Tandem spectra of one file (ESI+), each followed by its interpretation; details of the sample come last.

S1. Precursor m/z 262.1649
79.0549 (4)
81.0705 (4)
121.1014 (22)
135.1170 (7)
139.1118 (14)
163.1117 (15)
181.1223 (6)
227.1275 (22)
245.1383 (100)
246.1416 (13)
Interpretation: Ion C12H24NO5+, likely [M+NH4]+ of C12H20O5; structure open. Estimated probability 0.99. Retention time: 188 s.
Peak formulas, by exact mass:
245.1383: C12H21O5+
227.1275: C12H19O4+
181.1223: C11H17O2+
163.1117: C11H15O+
139.1118: C9H15O+
135.1170: C10H15+
121.1014: C9H13+

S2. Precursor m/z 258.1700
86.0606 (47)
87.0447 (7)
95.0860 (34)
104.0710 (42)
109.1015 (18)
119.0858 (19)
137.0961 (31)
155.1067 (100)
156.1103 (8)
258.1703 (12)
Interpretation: Ion C13H24NO4+, likely [M+H]+ of C13H23NO4; structure open. Estimated probability 0.88. Retention time: 202 s.
Peak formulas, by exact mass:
258.1703: C13H24NO4+ precursor
155.1067: C9H15O2+
137.0961: C9H13O+
119.0858: C9H11+
109.1015: C8H13+
104.0710: C4H10NO2+
95.0860: C7H11+
87.0447: C4H7O2+
86.0606: C4H8NO+

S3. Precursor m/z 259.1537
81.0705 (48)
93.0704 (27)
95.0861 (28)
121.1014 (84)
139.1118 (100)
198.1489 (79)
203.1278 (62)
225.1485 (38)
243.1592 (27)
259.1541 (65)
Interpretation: Ion formula C13H23O5+; adduct and structure open. Estimated probability 0.99. Retention time: 193 s.
Peak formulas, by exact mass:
259.1541: C13H23O5+ precursor
203.1278: C10H19O4+
139.1118: C9H15O+
121.1014: C9H13+
95.0861: C7H11+
93.0704: C7H9+
81.0705: C6H9+

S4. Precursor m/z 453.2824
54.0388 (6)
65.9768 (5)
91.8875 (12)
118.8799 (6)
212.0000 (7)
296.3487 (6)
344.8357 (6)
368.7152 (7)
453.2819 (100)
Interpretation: Not annotated. Retention time: 198 s.

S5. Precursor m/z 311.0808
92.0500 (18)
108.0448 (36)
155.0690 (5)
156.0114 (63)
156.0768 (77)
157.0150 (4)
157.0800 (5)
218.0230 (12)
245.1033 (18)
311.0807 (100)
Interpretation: [M+H]+, C12H14N4O4S, COc1cc(NS(=O)(=O)c2ccc(N)cc2)nc(OC)n1, Sulfadimethoxine [level 2] The spectrum does not separate it from Sulfadoxine (COc1ncnc(NS(=O)(=O)c2ccc(N)cc2)c1OC). Retention time: 203 s.
Peak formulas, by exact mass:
311.0807: C12H15N4O4S+ precursor
245.1033: C12H13N4O2+
218.0230: C6H8N3O4S+
156.0768: C6H10N3O2+
156.0114: C6H6NO2S+
108.0448: C6H6NO+
92.0500: C6H6N+

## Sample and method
Organism: Homo sapiens
Instrument: Q Exactive
Study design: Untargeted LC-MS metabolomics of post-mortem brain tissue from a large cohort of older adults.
Material: brain tissue
Data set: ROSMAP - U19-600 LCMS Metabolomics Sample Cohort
